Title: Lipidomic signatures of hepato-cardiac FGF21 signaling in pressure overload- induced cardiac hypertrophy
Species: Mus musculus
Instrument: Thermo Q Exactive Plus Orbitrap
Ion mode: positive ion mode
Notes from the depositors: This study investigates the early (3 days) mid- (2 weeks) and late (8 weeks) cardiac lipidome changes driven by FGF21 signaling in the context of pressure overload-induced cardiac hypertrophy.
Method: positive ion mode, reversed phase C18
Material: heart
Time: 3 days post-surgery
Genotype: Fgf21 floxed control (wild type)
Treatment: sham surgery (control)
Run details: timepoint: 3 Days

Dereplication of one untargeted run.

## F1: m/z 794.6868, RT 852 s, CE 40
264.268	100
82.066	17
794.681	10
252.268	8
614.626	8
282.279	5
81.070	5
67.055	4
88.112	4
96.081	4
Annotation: Likely formula C48H93NO8 ([M+H-H2O]+, ion C48H92NO7+).
Peak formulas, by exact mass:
  794.681 = C48H92NO7+ precursor
  614.626 = C42H80NO+ (loss of C6H12O6)
  282.279 = C18H36NO+
  264.268 = C18H34N+
  252.268 = C17H34N+
  96.081 = C6H10N+
  88.112 = C5H14N+
  82.066 = C5H8N+
  81.070 = C6H9+
  67.055 = C5H7+

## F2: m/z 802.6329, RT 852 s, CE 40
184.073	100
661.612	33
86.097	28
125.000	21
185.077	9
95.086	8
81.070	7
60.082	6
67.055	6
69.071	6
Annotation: Composition C45H89NO8P+; not identified further. Likely class: Glycerophospholipids.
Peak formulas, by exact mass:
  661.612 = C43H81O4+ (loss of C2H8NO4P)
  184.073 = C5H15NO4P+
  125.000 = C2H6O4P+
  95.086 = C7H11+
  86.097 = C5H12N+
  81.070 = C6H9+
  69.071 = C5H9+
  67.055 = C5H7+
  60.082 = C3H10N+

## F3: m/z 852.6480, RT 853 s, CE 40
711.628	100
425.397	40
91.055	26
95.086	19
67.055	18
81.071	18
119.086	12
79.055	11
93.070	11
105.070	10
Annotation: Lipid: PE 44:4 (C49H90NO8P, [M+H]+).
Peak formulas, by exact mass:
  711.628 = C47H83O4+ (loss of C2H8NO4P)
  119.086 = C9H11+
  105.070 = C8H9+
  95.086 = C7H11+
  93.070 = C7H9+
  91.055 = C7H7+
  81.071 = C6H9+
  79.055 = C6H7+
  67.055 = C5H7+

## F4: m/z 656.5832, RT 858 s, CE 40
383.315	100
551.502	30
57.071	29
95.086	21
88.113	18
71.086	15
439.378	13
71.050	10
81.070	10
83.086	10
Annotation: Likely formula C39H74O6 ([M+NH4]+, ion C39H78NO6+). Likely class: Glycerolipids.
Peak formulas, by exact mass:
  439.378 = C27H51O4+
  383.315 = C23H43O4+
  95.086 = C7H11+
  83.086 = C6H11+
  81.070 = C6H9+
  71.086 = C5H11+
  71.050 = C4H7O+
  57.071 = C4H9+

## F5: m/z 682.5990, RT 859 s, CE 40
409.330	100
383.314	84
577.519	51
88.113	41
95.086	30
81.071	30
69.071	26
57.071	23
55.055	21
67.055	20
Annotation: Composition C41H80NO6+; not identified further. Likely class: Glycerolipids.
Peak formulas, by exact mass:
  577.519 = C37H69O4+ (loss of C4H11NO2)
  409.330 = C25H45O4+
  95.086 = C7H11+
  81.071 = C6H9+
  69.071 = C5H9+
  67.055 = C5H7+
  57.071 = C4H9+
  55.055 = C4H7+

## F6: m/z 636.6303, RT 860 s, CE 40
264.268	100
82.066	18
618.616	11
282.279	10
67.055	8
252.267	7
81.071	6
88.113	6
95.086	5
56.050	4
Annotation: ceramide; Cer 18:1;O2/23:0; C41H81NO3; [M+H]+. Double-bond positions are not determined.
Peak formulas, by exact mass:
  282.279 = C18H36NO+
  264.268 = C18H34N+
  95.086 = C7H11+
  88.113 = C5H14N+
  82.066 = C5H8N+
  81.071 = C6H9+
  67.055 = C5H7+
  56.050 = C3H6N+

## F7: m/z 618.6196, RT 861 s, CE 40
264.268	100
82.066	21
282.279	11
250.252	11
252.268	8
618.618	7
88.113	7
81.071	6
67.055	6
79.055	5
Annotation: Fragments are those of a ceramide. Mass fits Cer 18:1;O2/23:0, C41H81NO3, as [M+H-H2O]+. Double-bond positions are not determined.
Peak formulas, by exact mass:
  618.618 = C41H80NO2+ precursor
  282.279 = C18H36NO+
  264.268 = C18H34N+
  252.268 = C17H34N+
  88.113 = C5H14N+
  82.066 = C5H8N+
  81.071 = C6H9+
  79.055 = C6H7+
  67.055 = C5H7+

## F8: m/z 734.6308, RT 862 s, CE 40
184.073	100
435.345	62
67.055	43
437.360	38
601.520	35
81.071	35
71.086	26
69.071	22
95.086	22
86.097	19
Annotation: Precursor ion composition C45H84NO6+; no structure assigned.
Peak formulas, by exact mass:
  601.520 = C39H69O4+ (loss of C6H15NO2)
  184.073 = C9H12O4+•
  95.086 = C7H11+
  86.097 = C5H12N+
  81.071 = C6H9+
  71.086 = C5H11+
  69.071 = C5H9+
  67.055 = C5H7+

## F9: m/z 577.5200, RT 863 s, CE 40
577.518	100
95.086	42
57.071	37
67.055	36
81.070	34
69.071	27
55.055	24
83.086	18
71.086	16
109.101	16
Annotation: Composition C37H69O4+; not identified further. Likely class: Glycerolipids.
Peak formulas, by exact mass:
  577.518 = C37H69O4+ precursor
  109.101 = C8H13+
  95.086 = C7H11+
  83.086 = C6H11+
  81.070 = C6H9+
  71.086 = C5H11+
  69.071 = C5H9+
  67.055 = C5H7+
  57.071 = C4H9+
  55.055 = C4H7+

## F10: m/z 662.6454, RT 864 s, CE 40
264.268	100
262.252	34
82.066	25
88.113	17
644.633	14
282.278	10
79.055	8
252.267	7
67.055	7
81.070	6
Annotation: Cer 43:2;O2, C43H83NO3, [M+H]+; ceramide by its class-specific fragments. Only the total of carbons and double bonds is known.
Peak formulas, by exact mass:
  644.633 = C43H82NO2+ (loss of H2O)
  264.268 = C18H34N+
  88.113 = C5H14N+
  82.066 = C5H8N+
  81.070 = C6H9+
  79.055 = C6H7+
  67.055 = C5H7+

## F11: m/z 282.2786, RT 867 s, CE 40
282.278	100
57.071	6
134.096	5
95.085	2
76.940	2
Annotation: Composition C18H36NO+; not identified further.
Peak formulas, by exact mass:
  282.278 = C18H36NO+ precursor
  95.085 = C7H11+ (loss of C11H25NO)
  57.071 = C4H9+

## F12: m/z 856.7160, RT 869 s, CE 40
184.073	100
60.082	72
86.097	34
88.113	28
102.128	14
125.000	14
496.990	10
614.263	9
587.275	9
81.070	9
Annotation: ether phosphatidylcholine; PC O-42:2; C50H98NO7P; [M+H]+.
Peak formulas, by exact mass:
  184.073 = C5H15NO4P+
  125.000 = C2H6O4P+
  102.128 = C6H16N+
  88.113 = C5H14N+
  86.097 = C5H12N+
  81.070 = C6H9+
  60.082 = C3H10N+

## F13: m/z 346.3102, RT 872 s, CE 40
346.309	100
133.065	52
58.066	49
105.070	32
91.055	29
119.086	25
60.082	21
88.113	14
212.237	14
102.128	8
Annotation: Composition C23H40NO+; not identified further.
Peak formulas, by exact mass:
  346.309 = C23H40NO+ precursor
  212.237 = C14H30N+ (loss of C9H10O)
  133.065 = C9H9O+
  119.086 = C9H11+
  105.070 = C8H9+
  102.128 = C6H16N+
  91.055 = C7H7+
  88.113 = C5H14N+
  60.082 = C3H10N+
  58.066 = C3H8N+

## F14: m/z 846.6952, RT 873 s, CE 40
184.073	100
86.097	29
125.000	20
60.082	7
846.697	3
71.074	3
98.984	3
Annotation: Lipid: PC 40:0 (C48H96NO8P, [M+H]+). Only the total of carbons and double bonds is known.
Peak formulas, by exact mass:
  846.697 = C48H97NO8P+ precursor
  184.073 = C5H15NO4P+
  125.000 = C2H6O4P+
  86.097 = C5H12N+
  60.082 = C3H10N+

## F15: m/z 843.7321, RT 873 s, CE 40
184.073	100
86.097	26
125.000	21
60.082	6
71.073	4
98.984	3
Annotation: Lipid: SM 44:1;O2 (C49H99N2O6P, [M+H]+). Sum composition; the individual chains are not resolved.
Peak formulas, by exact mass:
  184.073 = C5H15NO4P+
  125.000 = C2H6O4P+
  86.097 = C5H12N+
  60.082 = C3H10N+

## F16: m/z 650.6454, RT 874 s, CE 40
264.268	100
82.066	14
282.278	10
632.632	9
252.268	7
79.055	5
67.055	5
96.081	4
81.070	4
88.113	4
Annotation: ceramide; Cer 18:1;O2/24:0; C42H83NO3; [M+H]+.
Peak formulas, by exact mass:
  282.278 = C18H36NO+
  264.268 = C18H34N+
  96.081 = C6H10N+
  82.066 = C5H8N+
  81.070 = C6H9+
  79.055 = C6H7+
  67.055 = C5H7+

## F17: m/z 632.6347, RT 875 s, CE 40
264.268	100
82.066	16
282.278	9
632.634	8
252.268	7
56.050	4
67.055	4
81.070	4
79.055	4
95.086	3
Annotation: Fragments are those of a ceramide. Mass fits Cer 18:1;O2/24:0, C42H83NO3, as [M+H-H2O]+. Double-bond positions are not determined.
Peak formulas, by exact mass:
  632.634 = C42H82NO2+ precursor
  264.268 = C18H34N+
  252.268 = C17H34N+
  82.066 = C5H8N+
  67.055 = C5H7+
  56.050 = C3H6N+

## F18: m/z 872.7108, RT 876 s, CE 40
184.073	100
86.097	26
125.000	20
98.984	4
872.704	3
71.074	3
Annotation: Level 3: PC 42:1 | C50H98NO8P | [M+H]+. Sum composition; the individual chains are not resolved.
Peak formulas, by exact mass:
  872.704 = C50H99NO8P+ precursor
  184.073 = C5H15NO4P+
  125.000 = C2H6O4P+
  86.097 = C5H12N+

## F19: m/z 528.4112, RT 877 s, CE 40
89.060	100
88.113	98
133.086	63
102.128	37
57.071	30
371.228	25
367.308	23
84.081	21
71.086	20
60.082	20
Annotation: Composition C26H58NO9+; not identified further. Likely class: Organooxygen compounds.
Peak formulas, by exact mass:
  371.228 = C16H35O9+ (loss of C10H23N)
  133.086 = C6H13O3+
  89.060 = C4H9O2+
  71.086 = C5H11+
  57.071 = C4H9+

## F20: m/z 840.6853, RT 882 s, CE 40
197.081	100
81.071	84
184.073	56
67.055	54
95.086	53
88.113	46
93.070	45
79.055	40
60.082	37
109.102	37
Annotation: Formula only (level 4): ion C49H95NO7P+; adduct uncertain.
Peak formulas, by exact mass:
  197.081 = C10H13O4+
  184.073 = C5H15NO4P+
  109.102 = C8H13+
  95.086 = C7H11+
  93.070 = C7H9+
  88.113 = C5H14N+
  81.071 = C6H9+
  79.055 = C6H7+
  67.055 = C5H7+
  60.082 = C3H10N+

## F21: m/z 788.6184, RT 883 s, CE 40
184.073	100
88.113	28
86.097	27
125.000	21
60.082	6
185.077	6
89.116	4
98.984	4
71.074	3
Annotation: [M+H]+ of PC 36:1, C44H86NO8P.
Peak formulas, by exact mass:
  184.073 = C5H15NO4P+
  125.000 = C2H6O4P+
  98.984 = H4O4P+
  88.113 = C5H14N+
  86.097 = C5H12N+
  60.082 = C3H10N+

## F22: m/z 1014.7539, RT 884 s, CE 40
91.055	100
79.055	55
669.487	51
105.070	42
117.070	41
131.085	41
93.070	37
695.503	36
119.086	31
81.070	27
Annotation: Best ion formula, uncertain: C67H100NO6+.
Peak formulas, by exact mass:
  695.503 = C47H67O4+
  669.487 = C45H65O4+
  131.085 = C10H11+
  119.086 = C9H11+
  117.070 = C9H9+
  105.070 = C8H9+
  93.070 = C7H9+
  91.055 = C7H7+
  81.070 = C6H9+
  79.055 = C6H7+

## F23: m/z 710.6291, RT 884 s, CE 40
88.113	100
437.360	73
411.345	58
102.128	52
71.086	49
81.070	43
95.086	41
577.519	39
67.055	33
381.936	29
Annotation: Composition C43H84NO6+; not identified further. Likely class: Glycerolipids.
Peak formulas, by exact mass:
  577.519 = C37H69O4+ (loss of C6H15NO2)
  95.086 = C7H11+
  81.070 = C6H9+
  71.086 = C5H11+
  67.055 = C5H7+

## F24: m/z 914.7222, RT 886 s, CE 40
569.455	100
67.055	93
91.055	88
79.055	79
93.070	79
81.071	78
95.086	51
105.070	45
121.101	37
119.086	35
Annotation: Level 3: TG 56:11 | C59H92O6 | [M+NH4]+.
Peak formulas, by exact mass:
  569.455 = C37H61O4+
  121.101 = C9H13+
  119.086 = C9H11+
  105.070 = C8H9+
  95.086 = C7H11+
  93.070 = C7H9+
  91.055 = C7H7+
  81.071 = C6H9+
  79.055 = C6H7+
  67.055 = C5H7+

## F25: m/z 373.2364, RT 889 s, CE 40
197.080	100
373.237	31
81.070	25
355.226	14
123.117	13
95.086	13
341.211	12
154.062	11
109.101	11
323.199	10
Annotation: Composition C23H33O4+; not identified further.
Peak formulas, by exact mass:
  373.237 = C23H33O4+ precursor
  355.226 = C23H31O3+ (loss of H2O)
  341.211 = C22H29O3+ (loss of CH4O)
  197.080 = C10H13O4+ (loss of C13H20)
  154.062 = C8H10O3+•
  123.117 = C9H15+
  109.101 = C8H13+
  95.086 = C7H11+
  81.070 = C6H9+

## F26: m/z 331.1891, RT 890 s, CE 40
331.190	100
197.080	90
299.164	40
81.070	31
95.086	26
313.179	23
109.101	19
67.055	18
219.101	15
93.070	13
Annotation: Composition C20H27O4+; not identified further.
Peak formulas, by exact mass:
  331.190 = C20H27O4+ precursor
  313.179 = C20H25O3+ (loss of H2O)
  299.164 = C19H23O3+ (loss of CH4O)
  197.080 = C10H13O4+ (loss of C10H14)
  109.101 = C8H13+
  95.086 = C7H11+
  93.070 = C7H9+
  81.070 = C6H9+
  67.055 = C5H7+

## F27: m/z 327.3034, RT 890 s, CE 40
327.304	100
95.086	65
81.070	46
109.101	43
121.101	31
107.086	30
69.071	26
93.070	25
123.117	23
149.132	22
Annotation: Composition C24H39+; not identified further.
Peak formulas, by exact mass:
  327.304 = C24H39+ precursor
  149.132 = C11H17+ (loss of C13H22)
  123.117 = C9H15+
  121.101 = C9H13+
  109.101 = C8H13+
  107.086 = C8H11+
  95.086 = C7H11+
  93.070 = C7H9+
  81.070 = C6H9+
  69.071 = C5H9+

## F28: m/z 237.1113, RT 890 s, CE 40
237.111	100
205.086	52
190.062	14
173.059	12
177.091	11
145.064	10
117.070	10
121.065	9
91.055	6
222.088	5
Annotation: Composition C13H17O4+; not identified further.
Peak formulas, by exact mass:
  237.111 = C13H17O4+ precursor
  205.086 = C12H13O3+ (loss of CH4O)
  190.062 = C11H10O3+•
  177.091 = C11H13O2+ (loss of C2H4O2)
  145.064 = C10H9O+ (loss of C3H8O3)
  121.065 = C8H9O+ (loss of C5H8O3)
  117.070 = C9H9+ (loss of C4H8O4)
  91.055 = C7H7+ (loss of C6H10O4)

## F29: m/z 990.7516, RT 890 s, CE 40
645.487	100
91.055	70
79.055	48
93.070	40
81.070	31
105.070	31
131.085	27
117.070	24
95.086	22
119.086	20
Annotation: Likely formula C65H96O6 ([M+NH4]+, ion C65H100NO6+). Likely class: Glycerolipids.
Peak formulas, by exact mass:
  645.487 = C43H65O4+
  131.085 = C10H11+
  119.086 = C9H11+
  117.070 = C9H9+
  105.070 = C8H9+
  95.086 = C7H11+
  93.070 = C7H9+
  91.055 = C7H7+
  81.070 = C6H9+
  79.055 = C6H7+

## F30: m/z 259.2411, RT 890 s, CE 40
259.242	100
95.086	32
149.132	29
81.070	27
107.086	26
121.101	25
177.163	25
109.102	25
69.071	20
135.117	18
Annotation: Composition C19H31+; not identified further.
Peak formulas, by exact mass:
  259.242 = C19H31+ precursor
  149.132 = C11H17+ (loss of C8H14)
  135.117 = C10H15+ (loss of C9H16)
  121.101 = C9H13+ (loss of C10H18)
  109.102 = C8H13+ (loss of C11H18)
  107.086 = C8H11+ (loss of C11H20)
  95.086 = C7H11+ (loss of C12H20)
  81.070 = C6H9+ (loss of C13H22)
  69.071 = C5H9+ (loss of C14H22)

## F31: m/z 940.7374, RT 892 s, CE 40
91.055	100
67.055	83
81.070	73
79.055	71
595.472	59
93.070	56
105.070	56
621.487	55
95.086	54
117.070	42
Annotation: triacylglycerol; TG 58:12; C61H94O6; [M+NH4]+.
Peak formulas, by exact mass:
  621.487 = C41H65O4+
  595.472 = C39H63O4+
  117.070 = C9H9+
  105.070 = C8H9+
  95.086 = C7H11+
  93.070 = C7H9+
  91.055 = C7H7+
  81.070 = C6H9+
  79.055 = C6H7+
  67.055 = C5H7+

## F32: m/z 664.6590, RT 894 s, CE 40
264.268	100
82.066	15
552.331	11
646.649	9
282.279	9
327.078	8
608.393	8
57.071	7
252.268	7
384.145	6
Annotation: [M+H]+ of Cer 18:1;O2/25:0, C43H85NO3 (rule-based lipid annotation). Double-bond positions are not determined.
Peak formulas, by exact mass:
  646.649 = C43H84NO2+ (loss of H2O)
  282.279 = C18H36NO+
  264.268 = C18H34N+
  252.268 = C17H34N+
  82.066 = C5H8N+
  57.071 = C4H9+

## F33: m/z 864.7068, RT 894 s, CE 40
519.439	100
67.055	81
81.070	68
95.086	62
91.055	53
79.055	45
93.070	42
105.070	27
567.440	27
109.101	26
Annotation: Lipid: TG 52:8 (C55H90O6, [M+NH4]+).
Peak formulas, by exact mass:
  567.440 = C37H59O4+
  519.439 = C33H59O4+
  109.101 = C8H13+
  105.070 = C8H9+
  95.086 = C7H11+
  93.070 = C7H9+
  91.055 = C7H7+
  81.070 = C6H9+
  79.055 = C6H7+
  67.055 = C5H7+

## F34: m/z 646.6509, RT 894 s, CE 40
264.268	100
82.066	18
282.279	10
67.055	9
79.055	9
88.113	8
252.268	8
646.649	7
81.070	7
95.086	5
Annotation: [M+H-H2O]+ of Cer 18:1;O2/25:0, C43H85NO3 (rule-based lipid annotation).
Peak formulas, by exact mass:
  646.649 = C43H84NO2+ precursor
  282.279 = C18H36NO+
  264.268 = C18H34N+
  95.086 = C7H11+
  88.113 = C5H14N+
  82.066 = C5H8N+
  81.070 = C6H9+
  79.055 = C6H7+
  67.055 = C5H7+

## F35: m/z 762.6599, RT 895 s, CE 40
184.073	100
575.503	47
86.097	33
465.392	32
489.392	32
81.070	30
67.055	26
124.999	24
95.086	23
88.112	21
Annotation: Precursor ion composition C47H88NO6+; no structure assigned.
Peak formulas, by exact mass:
  575.503 = C37H67O4+ (loss of C10H21NO2)
  184.073 = C9H12O4+•
  95.086 = C7H11+
  88.112 = C5H14N+
  86.097 = C5H12N+
  81.070 = C6H9+
  67.055 = C5H7+

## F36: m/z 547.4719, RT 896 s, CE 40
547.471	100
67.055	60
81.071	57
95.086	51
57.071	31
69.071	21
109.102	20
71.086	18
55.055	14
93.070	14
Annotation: Likely formula C35H64O5 ([M+H-H2O]+, ion C35H63O4+). Likely class: Glycerolipids.
Peak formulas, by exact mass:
  547.471 = C35H63O4+ precursor
  109.102 = C8H13+
  95.086 = C7H11+
  93.070 = C7H9+
  81.071 = C6H9+
  71.086 = C5H11+
  69.071 = C5H9+
  67.055 = C5H7+
  57.071 = C4H9+
  55.055 = C4H7+

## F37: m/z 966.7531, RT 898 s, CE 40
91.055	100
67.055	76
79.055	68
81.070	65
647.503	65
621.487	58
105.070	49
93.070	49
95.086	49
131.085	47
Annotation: triacylglycerol; TG 60:13; C63H96O6; [M+NH4]+.
Peak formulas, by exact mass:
  647.503 = C43H67O4+
  621.487 = C41H65O4+
  131.085 = C10H11+
  105.070 = C8H9+
  95.086 = C7H11+
  93.070 = C7H9+
  91.055 = C7H7+
  81.070 = C6H9+
  79.055 = C6H7+
  67.055 = C5H7+

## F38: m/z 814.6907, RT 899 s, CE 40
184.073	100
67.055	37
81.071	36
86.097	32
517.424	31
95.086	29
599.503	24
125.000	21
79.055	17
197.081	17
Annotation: Precursor ion composition C51H92NO6+; no structure assigned.
Peak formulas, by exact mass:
  599.503 = C39H67O4+
  517.424 = C33H57O4+
  197.081 = C10H13O4+
  184.073 = C9H12O4+•
  95.086 = C7H11+
  86.097 = C5H12N+
  81.071 = C6H9+
  79.055 = C6H7+
  67.055 = C5H7+
